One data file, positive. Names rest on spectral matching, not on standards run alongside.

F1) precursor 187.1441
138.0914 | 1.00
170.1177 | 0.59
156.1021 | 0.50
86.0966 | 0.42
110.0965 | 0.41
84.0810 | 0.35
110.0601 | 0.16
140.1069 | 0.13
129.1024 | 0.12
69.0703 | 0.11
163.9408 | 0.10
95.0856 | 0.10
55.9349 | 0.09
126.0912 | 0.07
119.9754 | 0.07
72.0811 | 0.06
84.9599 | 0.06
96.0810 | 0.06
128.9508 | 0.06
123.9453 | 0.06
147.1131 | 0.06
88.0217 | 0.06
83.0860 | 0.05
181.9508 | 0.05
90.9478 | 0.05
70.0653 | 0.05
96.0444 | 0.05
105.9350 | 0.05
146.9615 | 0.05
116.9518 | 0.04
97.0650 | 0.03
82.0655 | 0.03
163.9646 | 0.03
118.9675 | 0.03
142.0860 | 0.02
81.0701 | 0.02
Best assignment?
Ion formula C9H19N2O2+; adduct and structure open. (p = 0.94). Retention 1.9 min.

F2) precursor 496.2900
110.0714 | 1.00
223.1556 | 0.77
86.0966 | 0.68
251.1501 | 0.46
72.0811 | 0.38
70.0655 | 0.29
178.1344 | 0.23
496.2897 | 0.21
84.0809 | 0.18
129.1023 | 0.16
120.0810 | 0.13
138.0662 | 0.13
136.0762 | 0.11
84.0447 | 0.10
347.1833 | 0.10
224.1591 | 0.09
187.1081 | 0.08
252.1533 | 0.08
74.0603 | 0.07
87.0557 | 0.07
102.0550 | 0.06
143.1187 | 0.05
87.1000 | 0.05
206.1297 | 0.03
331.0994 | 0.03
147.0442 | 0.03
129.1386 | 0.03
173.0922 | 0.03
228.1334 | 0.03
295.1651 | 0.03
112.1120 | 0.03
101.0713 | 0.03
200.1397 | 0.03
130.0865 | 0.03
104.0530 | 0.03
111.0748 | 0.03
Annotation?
Ion C22H38N7O6+, likely [M+H]+ of C22H37N7O6; structure open. (p = 0.94). Retention 1.9 min.

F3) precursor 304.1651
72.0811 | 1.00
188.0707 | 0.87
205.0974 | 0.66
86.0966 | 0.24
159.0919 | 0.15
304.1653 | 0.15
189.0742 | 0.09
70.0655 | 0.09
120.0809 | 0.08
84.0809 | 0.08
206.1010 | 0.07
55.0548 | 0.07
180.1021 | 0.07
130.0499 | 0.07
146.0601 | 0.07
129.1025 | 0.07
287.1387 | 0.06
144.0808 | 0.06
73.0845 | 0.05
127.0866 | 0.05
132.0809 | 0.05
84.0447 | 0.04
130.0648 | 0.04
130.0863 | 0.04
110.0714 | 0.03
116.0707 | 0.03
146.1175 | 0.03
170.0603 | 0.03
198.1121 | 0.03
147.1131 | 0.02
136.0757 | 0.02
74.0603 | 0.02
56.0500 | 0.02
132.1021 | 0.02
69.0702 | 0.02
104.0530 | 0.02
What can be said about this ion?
[M+H]+ of Val-trp (C16H21N3O3); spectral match. C(c1c[nH]c2ccccc12)C(NC(=O)C(N)C(C)C)C(=O)O. Belongs to Carboxylic acids and derivatives. Retention 2.0 min.

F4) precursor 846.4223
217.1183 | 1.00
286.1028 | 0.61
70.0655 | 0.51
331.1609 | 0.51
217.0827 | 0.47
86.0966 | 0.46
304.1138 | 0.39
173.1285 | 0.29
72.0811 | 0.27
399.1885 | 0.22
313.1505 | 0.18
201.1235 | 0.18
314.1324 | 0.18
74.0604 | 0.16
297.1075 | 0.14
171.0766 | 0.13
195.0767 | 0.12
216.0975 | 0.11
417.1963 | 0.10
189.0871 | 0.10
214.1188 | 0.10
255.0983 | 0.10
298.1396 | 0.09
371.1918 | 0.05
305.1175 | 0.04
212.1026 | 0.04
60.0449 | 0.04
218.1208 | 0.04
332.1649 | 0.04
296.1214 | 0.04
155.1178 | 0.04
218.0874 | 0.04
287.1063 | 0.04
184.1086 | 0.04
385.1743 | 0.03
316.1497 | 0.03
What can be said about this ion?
Ion formula C35H60N9O15+; adduct and structure open. (p = 0.96). Retention 2.0 min.

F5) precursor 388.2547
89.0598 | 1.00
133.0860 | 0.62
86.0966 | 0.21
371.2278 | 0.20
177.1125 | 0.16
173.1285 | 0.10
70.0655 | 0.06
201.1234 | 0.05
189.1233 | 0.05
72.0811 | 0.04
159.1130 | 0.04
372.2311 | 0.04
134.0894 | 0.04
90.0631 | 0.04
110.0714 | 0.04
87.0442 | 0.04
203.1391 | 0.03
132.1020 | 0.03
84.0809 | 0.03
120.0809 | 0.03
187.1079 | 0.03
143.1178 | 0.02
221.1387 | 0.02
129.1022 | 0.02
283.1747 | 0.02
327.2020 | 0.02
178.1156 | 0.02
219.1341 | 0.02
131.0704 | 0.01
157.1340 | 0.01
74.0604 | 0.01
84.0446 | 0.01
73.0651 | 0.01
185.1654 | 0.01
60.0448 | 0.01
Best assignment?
Ion formula C16H38NO9+; adduct and structure open. Class: Organooxygen compounds. (p = 0.99). Retention 2.0 min.

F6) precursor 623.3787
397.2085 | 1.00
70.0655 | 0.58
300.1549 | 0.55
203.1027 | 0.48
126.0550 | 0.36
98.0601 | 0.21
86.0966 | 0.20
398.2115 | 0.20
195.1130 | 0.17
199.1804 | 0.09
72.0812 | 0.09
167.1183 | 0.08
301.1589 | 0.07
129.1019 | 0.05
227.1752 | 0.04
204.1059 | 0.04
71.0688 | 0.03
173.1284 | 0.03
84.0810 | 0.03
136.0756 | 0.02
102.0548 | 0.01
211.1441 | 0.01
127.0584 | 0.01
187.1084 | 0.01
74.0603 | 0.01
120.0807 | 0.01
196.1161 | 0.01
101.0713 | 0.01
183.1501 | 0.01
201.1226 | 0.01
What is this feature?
Ion C30H51N6O8+, likely [M+H]+ of C30H50N6O8; structure open. Class: Polypeptides. (p = 0.96). Retention 2.0 min.

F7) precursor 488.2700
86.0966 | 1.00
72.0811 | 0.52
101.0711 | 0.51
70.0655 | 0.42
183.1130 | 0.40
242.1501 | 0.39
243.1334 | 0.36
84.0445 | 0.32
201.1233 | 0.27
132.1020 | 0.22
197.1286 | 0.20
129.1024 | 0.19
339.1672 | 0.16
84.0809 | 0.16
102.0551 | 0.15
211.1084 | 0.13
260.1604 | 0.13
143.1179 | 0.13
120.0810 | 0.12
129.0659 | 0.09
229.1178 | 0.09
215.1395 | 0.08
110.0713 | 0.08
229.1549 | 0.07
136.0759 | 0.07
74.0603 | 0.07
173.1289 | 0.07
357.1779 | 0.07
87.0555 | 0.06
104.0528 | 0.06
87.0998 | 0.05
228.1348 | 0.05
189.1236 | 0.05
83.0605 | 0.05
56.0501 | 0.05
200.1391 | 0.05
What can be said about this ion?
Ion C21H38N5O8+, likely [M+H]+ of C21H37N5O8; structure open. (p = 0.94). Retention 2.1 min.

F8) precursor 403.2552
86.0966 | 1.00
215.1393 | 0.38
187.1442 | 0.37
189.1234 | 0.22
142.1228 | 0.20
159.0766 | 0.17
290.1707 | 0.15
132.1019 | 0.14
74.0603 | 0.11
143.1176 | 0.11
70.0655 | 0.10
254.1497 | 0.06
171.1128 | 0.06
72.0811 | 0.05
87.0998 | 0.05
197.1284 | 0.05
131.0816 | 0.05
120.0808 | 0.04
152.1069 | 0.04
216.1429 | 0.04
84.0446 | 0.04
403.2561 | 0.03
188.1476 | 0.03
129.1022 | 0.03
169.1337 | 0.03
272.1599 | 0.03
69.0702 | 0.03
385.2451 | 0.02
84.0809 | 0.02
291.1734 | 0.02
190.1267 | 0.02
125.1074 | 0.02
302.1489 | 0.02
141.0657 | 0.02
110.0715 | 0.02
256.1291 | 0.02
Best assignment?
Ion C18H35N4O6+, likely [M+H]+ of C18H34N4O6; structure open. Class: Polypeptides. (p = 0.99). Retention 2.1 min.

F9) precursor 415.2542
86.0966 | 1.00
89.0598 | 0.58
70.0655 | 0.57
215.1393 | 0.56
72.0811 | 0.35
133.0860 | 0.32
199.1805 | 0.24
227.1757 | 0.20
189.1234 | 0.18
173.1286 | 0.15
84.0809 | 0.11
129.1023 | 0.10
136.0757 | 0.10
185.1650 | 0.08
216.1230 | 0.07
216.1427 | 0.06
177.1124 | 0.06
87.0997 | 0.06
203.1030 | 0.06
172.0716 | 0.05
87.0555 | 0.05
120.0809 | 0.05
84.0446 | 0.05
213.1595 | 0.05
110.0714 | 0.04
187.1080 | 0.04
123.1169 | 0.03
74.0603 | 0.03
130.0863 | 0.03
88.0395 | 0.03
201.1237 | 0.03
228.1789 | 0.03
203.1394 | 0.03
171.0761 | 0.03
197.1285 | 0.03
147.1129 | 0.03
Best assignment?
Ion C19H35N4O6+, likely [M+H]+ of C19H34N4O6; structure open. (p = 0.95). Retention 2.2 min.

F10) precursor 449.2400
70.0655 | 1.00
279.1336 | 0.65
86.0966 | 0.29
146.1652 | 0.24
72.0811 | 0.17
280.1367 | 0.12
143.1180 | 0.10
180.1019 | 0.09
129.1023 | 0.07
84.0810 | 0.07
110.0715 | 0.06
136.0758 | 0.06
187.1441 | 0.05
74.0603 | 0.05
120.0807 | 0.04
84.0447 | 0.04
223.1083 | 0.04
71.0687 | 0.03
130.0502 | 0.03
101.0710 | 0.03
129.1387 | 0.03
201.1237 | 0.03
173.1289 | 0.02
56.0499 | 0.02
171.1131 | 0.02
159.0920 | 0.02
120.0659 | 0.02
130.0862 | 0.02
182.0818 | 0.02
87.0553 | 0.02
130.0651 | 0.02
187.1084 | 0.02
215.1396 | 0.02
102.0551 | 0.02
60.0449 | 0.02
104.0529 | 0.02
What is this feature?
Ion C22H33N4O6+, likely [M+H]+ of C22H32N4O6; structure open. Class: Polypeptides. (p = 0.95). Retention 2.2 min.

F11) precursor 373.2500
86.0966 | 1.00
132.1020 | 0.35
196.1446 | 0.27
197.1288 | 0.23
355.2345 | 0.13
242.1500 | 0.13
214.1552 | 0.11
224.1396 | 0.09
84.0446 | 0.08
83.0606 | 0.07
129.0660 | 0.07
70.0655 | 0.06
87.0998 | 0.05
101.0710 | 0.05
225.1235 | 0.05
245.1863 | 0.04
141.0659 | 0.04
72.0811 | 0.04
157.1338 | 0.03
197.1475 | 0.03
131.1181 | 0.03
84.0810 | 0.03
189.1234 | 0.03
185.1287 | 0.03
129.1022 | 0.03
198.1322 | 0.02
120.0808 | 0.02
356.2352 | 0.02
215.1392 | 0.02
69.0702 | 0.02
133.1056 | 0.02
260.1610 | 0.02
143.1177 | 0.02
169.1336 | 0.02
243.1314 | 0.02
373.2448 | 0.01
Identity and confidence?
Ion formula probably C22H33N2O3+. (p = 0.63). Retention 2.2 min.

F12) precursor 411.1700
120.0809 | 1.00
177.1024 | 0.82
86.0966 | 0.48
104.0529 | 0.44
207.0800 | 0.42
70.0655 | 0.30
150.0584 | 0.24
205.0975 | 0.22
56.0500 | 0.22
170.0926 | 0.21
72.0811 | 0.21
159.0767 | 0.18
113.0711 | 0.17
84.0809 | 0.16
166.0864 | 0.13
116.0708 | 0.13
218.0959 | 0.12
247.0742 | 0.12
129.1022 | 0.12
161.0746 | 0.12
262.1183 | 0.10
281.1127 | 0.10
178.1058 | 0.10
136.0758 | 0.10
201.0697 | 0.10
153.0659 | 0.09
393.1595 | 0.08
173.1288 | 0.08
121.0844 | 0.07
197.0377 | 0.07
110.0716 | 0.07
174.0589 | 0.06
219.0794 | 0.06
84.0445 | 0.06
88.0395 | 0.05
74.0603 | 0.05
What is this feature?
Ion C18H27N4O5S+, likely [M+H]+ of C18H26N4O5S; structure open. Class: Polypeptides. (p = 0.99). Retention 2.2 min.

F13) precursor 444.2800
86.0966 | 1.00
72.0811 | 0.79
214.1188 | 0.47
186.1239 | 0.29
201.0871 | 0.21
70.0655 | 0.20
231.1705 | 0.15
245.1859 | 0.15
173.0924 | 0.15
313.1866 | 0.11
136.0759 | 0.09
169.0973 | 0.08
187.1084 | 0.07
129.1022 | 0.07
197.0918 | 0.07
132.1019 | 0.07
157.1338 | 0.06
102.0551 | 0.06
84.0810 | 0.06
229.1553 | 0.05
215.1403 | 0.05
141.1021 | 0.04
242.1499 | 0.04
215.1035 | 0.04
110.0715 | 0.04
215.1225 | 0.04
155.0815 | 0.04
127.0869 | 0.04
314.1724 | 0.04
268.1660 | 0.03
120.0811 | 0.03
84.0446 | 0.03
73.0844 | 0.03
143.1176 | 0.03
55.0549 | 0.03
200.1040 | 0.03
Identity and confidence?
Ion C20H38N5O6+, likely [M+H]+ of C20H37N5O6; structure open. (p = 0.97). Retention 2.2 min.

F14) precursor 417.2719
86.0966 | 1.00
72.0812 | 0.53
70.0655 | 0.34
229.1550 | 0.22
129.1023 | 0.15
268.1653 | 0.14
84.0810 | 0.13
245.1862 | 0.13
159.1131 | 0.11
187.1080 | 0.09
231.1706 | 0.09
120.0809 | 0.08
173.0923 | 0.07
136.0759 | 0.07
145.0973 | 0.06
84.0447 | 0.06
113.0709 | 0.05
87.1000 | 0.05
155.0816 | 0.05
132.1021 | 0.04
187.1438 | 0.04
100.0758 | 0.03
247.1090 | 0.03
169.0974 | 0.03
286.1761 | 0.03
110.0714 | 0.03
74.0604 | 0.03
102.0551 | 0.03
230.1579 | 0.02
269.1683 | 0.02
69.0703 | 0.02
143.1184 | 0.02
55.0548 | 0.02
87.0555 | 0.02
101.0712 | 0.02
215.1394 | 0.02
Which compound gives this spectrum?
Ion C19H37N4O6+, likely [M+H]+ of C19H36N4O6; structure open. Class: Polypeptides. (p = 0.94). Retention 2.3 min.
Possible structures for C19H36N4O6 [M+H]+ (probability): 7% CCC(C)C(NC(=O)C(CC(C)C)NC(=O)C(NC(=O)C(C)N)C(C)O)C(=O)O (in silico); 4% CCC(C)C(NC(=O)C(NC(=O)C(C)N)C(C)O)C(=O)NC(CC(C)C)C(=O)O (in silico); 3% CCC(C)C(NC(=O)C(NC(=O)C(NC(=O)C(C)N)C(C)O)C(C)CC)C(=O)O (in silico); 86% none of these

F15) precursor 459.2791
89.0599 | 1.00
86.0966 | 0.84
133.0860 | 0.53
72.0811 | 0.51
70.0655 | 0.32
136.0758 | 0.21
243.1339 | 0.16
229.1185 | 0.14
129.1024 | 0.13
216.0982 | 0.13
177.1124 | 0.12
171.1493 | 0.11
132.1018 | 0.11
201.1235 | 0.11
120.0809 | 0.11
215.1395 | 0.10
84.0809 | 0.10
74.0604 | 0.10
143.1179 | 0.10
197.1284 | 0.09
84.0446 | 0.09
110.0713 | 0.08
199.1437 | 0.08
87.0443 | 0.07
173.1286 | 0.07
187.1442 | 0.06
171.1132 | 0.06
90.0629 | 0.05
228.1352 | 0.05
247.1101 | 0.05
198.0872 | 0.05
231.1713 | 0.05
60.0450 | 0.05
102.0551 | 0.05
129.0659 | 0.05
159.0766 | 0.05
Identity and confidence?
Ion C21H39N4O7+, likely [M+H]+ of C21H38N4O7; structure open. (p = 0.92). Retention 2.3 min.

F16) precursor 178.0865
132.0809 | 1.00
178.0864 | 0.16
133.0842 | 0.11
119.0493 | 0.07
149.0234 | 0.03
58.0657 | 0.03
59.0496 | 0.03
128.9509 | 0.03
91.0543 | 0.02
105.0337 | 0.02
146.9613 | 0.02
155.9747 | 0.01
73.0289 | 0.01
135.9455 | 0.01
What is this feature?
Ion C10H12NO2+, likely [M+H]+ of C10H11NO2; structure open. (p = 0.94). Retention 2.3 min.
Possible structures for C10H11NO2 [M+H]+ (probability): 12% 1,2,3,4-Tetrahydroisoquinoline-3-carboxylic acid, O=C(O)C1Cc2ccccc2CN1; 3% O=C(O)C1NCCc2ccccc21; 85% none of these

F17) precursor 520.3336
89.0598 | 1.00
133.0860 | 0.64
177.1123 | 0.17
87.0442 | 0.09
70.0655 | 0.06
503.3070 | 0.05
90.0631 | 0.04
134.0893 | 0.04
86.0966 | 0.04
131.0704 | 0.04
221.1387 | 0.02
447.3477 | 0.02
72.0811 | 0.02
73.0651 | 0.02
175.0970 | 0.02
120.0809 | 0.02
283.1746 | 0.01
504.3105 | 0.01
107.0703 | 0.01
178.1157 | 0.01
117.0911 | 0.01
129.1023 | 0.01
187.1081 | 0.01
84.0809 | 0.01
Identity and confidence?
Ion formula C22H50NO12+; adduct and structure open. Class: Organooxygen compounds. (p = 0.98). Retention 2.4 min.

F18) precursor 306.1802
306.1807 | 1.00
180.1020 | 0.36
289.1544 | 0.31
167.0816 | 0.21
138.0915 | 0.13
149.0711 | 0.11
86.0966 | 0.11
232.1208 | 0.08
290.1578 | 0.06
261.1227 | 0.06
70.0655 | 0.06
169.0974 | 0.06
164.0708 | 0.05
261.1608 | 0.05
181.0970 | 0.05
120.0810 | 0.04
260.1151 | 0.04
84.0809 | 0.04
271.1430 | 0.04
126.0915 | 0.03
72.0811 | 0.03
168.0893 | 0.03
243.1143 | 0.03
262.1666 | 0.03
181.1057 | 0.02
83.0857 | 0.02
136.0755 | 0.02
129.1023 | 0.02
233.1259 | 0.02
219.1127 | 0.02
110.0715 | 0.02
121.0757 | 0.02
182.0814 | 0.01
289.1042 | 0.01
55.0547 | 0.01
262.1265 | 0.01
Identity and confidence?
Ion formula C16H24N3O3+; adduct and structure open. (p = 0.98). Retention 2.4 min.

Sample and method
Sample origin: Rattus norvegicus
Instrument: Q Exactive
Material: feces
Study: ONR RatStudy
Keywords: Sleep Deprivation
Repository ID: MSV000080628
